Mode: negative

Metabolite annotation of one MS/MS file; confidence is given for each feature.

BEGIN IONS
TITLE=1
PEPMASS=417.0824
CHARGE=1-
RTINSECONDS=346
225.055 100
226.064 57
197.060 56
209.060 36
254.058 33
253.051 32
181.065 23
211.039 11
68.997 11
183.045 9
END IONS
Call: Likely formula C20H18O10 ([M-H]-, ion C20H17O10-). Confidence 0.94.
Peaks:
  181.065 C13H9O-
  183.045 C12H7O2-
  197.060 C13H9O2-
  209.060 C14H9O2-
  211.039 C13H7O3-
  225.055 C14H9O3- loss of C6H8O7
  226.064 C14H10O3-•
  253.051 C15H9O4- loss of C5H8O6
  254.058 C15H10O4-•
Candidates, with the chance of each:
  COC(=O)c1c(C)cc(O)c(C=O)c1Oc1c(O)c(C)c2c(c1O)C(=O)OC2OC as [M-H]- (0.36)
  COC(=O)c1c(C)cc(O)c(C=O)c1Oc1c(O)c(C)c(O)c2c1C(OC)OC2=O as [M-H]- (in silico) (0.04)
  Psoromic acid, COc1cc(C(=O)O)c2c(c1C)OC(=O)c1c(C)cc(O)c(C=O)c1O2 as [M+CH3COO]- (0.04)
  other (0.56)

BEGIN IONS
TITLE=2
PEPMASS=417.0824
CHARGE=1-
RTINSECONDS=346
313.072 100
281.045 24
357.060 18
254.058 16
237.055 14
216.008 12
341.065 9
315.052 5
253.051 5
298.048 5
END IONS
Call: The ion is C20H17O10-. Confidence 1.00.
Peaks:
  237.055 C15H9O3- loss of C5H8O7
  253.051 C15H9O4- loss of C5H8O6
  254.058 C15H10O4-•
  281.045 C16H9O5- loss of C4H8O5
  313.072 C17H13O6- loss of C3H4O4
  315.052 C16H11O7- loss of C4H6O3

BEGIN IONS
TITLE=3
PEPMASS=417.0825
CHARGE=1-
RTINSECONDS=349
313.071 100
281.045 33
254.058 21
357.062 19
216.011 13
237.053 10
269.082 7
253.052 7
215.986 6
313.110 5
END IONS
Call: The ion is C20H17O10-. Confidence 1.00.
Peaks:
  254.058 C15H10O4-•
  269.082 C16H13O4- loss of C4H4O6
  281.045 C16H9O5- loss of C4H8O5
  313.071 C17H13O6- loss of C3H4O4
  357.062 C18H13O8- loss of C2H4O2

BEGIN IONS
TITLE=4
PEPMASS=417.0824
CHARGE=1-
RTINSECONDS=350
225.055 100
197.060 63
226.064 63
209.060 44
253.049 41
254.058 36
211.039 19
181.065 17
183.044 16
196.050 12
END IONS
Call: Likely formula C20H18O10 ([M-H]-, ion C20H17O10-). Confidence 0.94.
Peaks:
  209.060 C14H9O2-
  211.039 C13H7O3-
  225.055 C14H9O3- loss of C6H8O7
  226.064 C14H10O3-•
  254.058 C15H10O4-•
Candidates, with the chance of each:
  COC(=O)c1c(C)cc(O)c(C=O)c1Oc1c(O)c(C)c2c(c1O)C(=O)OC2OC as [M-H]- (0.36)
  COC(=O)c1c(C)cc(O)c(C=O)c1Oc1c(O)c(C)c(O)c2c1C(OC)OC2=O as [M-H]- (in silico) (0.04)
  Psoromic acid, COc1cc(C(=O)O)c2c(c1C)OC(=O)c1c(C)cc(O)c(C=O)c1O2 as [M+CH3COO]- (0.04)
  other (0.56)

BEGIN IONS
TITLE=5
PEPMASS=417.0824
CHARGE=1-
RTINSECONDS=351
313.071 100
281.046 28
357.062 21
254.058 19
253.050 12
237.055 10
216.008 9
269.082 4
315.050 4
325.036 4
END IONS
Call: The ion is C20H17O10-. Confidence 1.00.
Peaks:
  237.055 C15H9O3- loss of C5H8O7
  254.058 C15H10O4-•
  281.046 C16H9O5- loss of C4H8O5
  313.071 C17H13O6- loss of C3H4O4
  357.062 C18H13O8- loss of C2H4O2

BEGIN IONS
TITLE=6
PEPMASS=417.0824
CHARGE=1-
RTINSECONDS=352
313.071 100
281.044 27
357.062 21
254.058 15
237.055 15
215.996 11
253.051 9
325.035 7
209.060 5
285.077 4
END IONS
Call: The ion is C20H17O10-. Confidence 1.00.
Peaks:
  209.060 C14H9O2-
  237.055 C15H9O3- loss of C5H8O7
  253.051 C15H9O4- loss of C5H8O6
  254.058 C15H10O4-•
  285.077 C16H13O5- loss of C4H4O5
  313.071 C17H13O6- loss of C3H4O4
  325.035 C17H9O7- loss of C3H8O3
  357.062 C18H13O8- loss of C2H4O2

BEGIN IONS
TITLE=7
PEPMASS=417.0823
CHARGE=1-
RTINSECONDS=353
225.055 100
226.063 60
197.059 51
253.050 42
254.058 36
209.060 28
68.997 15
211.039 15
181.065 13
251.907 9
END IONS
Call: Likely formula C20H18O10 ([M-H]-, ion C20H17O10-). Confidence 0.92.
Peaks:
  209.060 C14H9O2-
  211.039 C13H7O3-
  225.055 C14H9O3- loss of C6H8O7
  226.063 C14H10O3-•
  253.050 C15H9O4- loss of C5H8O6
  254.058 C15H10O4-•
Candidates, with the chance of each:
  COC(=O)c1c(C)cc(O)c(C=O)c1Oc1c(O)c(C)c2c(c1O)C(=O)OC2OC as [M-H]- (0.36)
  COC(=O)c1c(C)cc(O)c(C=O)c1Oc1c(O)c(C)c(O)c2c1C(OC)OC2=O as [M-H]- (in silico) (0.04)
  Psoromic acid, COc1cc(C(=O)O)c2c(c1C)OC(=O)c1c(C)cc(O)c(C=O)c1O2 as [M+CH3COO]- (0.04)
  other (0.56)

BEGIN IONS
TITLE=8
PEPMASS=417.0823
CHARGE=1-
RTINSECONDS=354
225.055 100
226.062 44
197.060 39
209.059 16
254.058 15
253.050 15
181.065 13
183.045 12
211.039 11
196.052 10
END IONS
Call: Likely formula C20H18O10 ([M-H]-, ion C20H17O10-). Confidence 0.93.
Peaks:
  183.045 C12H7O2-
  211.039 C13H7O3-
  225.055 C14H9O3- loss of C6H8O7
  253.050 C15H9O4- loss of C5H8O6
  254.058 C15H10O4-•
Candidates, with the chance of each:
  COC(=O)c1c(C)cc(O)c(C=O)c1Oc1c(O)c(C)c2c(c1O)C(=O)OC2OC as [M-H]- (0.36)
  COC(=O)c1c(C)cc(O)c(C=O)c1Oc1c(O)c(C)c(O)c2c1C(OC)OC2=O as [M-H]- (in silico) (0.04)
  Psoromic acid, COc1cc(C(=O)O)c2c(c1C)OC(=O)c1c(C)cc(O)c(C=O)c1O2 as [M+CH3COO]- (0.04)
  other (0.56)

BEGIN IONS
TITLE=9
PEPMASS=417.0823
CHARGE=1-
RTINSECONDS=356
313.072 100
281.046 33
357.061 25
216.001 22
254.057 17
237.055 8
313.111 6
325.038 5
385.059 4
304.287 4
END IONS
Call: The ion is C20H17O10-. Confidence 1.00.
Peaks:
  237.055 C15H9O3- loss of C5H8O7
  281.046 C16H9O5- loss of C4H8O5
  313.072 C17H13O6- loss of C3H4O4
  357.061 C18H13O8- loss of C2H4O2

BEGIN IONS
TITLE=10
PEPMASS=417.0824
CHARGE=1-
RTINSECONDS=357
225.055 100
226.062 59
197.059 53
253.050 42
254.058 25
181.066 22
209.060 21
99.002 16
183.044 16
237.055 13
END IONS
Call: Likely formula C20H18O10 ([M-H]-, ion C20H17O10-). Confidence 0.93.
Peaks:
  181.066 C13H9O-
  183.044 C12H7O2-
  209.060 C14H9O2-
  225.055 C14H9O3- loss of C6H8O7
  237.055 C15H9O3- loss of C5H8O7
  253.050 C15H9O4- loss of C5H8O6
  254.058 C15H10O4-•
Candidates, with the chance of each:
  COC(=O)c1c(C)cc(O)c(C=O)c1Oc1c(O)c(C)c2c(c1O)C(=O)OC2OC as [M-H]- (0.36)
  COC(=O)c1c(C)cc(O)c(C=O)c1Oc1c(O)c(C)c(O)c2c1C(OC)OC2=O as [M-H]- (in silico) (0.04)
  Psoromic acid, COc1cc(C(=O)O)c2c(c1C)OC(=O)c1c(C)cc(O)c(C=O)c1O2 as [M+CH3COO]- (0.04)
  other (0.56)

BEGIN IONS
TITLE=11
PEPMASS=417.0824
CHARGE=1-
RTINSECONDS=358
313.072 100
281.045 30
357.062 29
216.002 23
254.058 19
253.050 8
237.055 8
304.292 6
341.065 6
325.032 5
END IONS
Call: The ion is C20H17O10-. Confidence 1.00.
Peaks:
  253.050 C15H9O4- loss of C5H8O6
  254.058 C15H10O4-•
  281.045 C16H9O5- loss of C4H8O5
  313.072 C17H13O6- loss of C3H4O4
  357.062 C18H13O8- loss of C2H4O2

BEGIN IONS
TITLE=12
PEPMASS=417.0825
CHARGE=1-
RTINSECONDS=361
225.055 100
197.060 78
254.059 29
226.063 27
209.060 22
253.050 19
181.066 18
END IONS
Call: Likely formula C20H18O10 ([M-H]-, ion C20H17O10-). Confidence 0.93.
Peaks:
  181.066 C13H9O-
  197.060 C13H9O2-
  209.060 C14H9O2-
  225.055 C14H9O3- loss of C6H8O7
  226.063 C14H10O3-•
  253.050 C15H9O4- loss of C5H8O6
  254.059 C15H10O4-•
Candidates, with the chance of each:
  COC(=O)c1c(C)cc(O)c(C=O)c1Oc1c(O)c(C)c2c(c1O)C(=O)OC2OC as [M-H]- (0.36)
  COC(=O)c1c(C)cc(O)c(C=O)c1Oc1c(O)c(C)c(O)c2c1C(OC)OC2=O as [M-H]- (in silico) (0.04)
  Psoromic acid, COc1cc(C(=O)O)c2c(c1C)OC(=O)c1c(C)cc(O)c(C=O)c1O2 as [M+CH3COO]- (0.04)
  other (0.56)

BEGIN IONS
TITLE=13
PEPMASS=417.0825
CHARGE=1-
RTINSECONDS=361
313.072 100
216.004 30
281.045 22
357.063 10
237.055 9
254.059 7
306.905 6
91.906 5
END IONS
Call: The ion is C20H17O10-. Confidence 1.00.
Peaks:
  237.055 C15H9O3- loss of C5H8O7
  281.045 C16H9O5- loss of C4H8O5
  313.072 C17H13O6- loss of C3H4O4

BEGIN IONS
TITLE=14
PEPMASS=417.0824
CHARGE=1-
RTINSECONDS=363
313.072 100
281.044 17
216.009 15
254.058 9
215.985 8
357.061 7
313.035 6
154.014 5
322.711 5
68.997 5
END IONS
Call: The ion is C20H17O10-. Confidence 1.00.
Peaks:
  313.035 C16H9O7- loss of C4H8O3
  313.072 C17H13O6- loss of C3H4O4
  357.061 C18H13O8- loss of C2H4O2

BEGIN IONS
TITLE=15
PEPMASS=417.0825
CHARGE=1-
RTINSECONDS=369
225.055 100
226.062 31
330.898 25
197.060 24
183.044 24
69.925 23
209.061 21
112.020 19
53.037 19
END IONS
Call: The ion is C20H17O10-. Confidence 0.97.
Peaks:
  197.060 C13H9O2-
  209.061 C14H9O2-
  225.055 C14H9O3- loss of C6H8O7

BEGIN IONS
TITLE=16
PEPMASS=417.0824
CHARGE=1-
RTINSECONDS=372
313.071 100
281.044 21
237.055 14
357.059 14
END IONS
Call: The ion is C20H17O10-. Confidence 1.00.
Peaks:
  237.055 C15H9O3- loss of C5H8O7
  313.071 C17H13O6- loss of C3H4O4

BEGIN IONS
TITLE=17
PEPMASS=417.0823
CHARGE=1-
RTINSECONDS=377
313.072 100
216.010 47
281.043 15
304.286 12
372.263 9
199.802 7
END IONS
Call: The ion is C20H17O10-. Confidence 1.00.
Peaks:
  313.072 C17H13O6- loss of C3H4O4

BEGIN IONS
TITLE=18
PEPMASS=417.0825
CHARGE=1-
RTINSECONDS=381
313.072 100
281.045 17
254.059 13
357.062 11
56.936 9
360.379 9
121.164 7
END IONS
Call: The ion is C20H17O10-. Confidence 1.00.
Peaks:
  254.059 C15H10O4-•
  281.045 C16H9O5- loss of C4H8O5
  313.072 C17H13O6- loss of C3H4O4
  357.062 C18H13O8- loss of C2H4O2

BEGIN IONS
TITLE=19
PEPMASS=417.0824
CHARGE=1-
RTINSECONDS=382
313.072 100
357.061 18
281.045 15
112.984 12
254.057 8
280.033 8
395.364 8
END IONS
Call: The ion is C20H17O10-. Confidence 1.00.
Peaks:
  281.045 C16H9O5- loss of C4H8O5
  313.072 C17H13O6- loss of C3H4O4
  357.061 C18H13O8- loss of C2H4O2

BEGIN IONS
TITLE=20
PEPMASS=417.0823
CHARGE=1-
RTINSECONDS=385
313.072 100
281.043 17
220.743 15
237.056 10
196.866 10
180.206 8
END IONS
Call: The ion is C20H17O10-. Confidence 1.00.
Peaks:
  237.056 C15H9O3- loss of C5H8O7
  313.072 C17H13O6- loss of C3H4O4

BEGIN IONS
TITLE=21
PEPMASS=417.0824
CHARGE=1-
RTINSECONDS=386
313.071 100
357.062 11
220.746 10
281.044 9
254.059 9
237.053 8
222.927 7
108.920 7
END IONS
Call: The ion is C20H17O10-. Confidence 1.00.
Peaks:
  313.071 C17H13O6- loss of C3H4O4
  357.062 C18H13O8- loss of C2H4O2

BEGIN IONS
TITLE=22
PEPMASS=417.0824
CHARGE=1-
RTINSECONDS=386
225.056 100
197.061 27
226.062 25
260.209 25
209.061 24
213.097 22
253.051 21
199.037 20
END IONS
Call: The ion is C20H17O10-. Confidence 0.97.
Peaks:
  197.061 C13H9O2-
  209.061 C14H9O2-
  225.056 C14H9O3- loss of C6H8O7
  253.051 C15H9O4- loss of C5H8O6

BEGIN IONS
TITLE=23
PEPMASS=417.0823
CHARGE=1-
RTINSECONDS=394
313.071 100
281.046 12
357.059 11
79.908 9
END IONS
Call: The ion is C20H17O10-. Confidence 1.00.
Peaks:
  281.046 C16H9O5- loss of C4H8O5
  313.071 C17H13O6- loss of C3H4O4
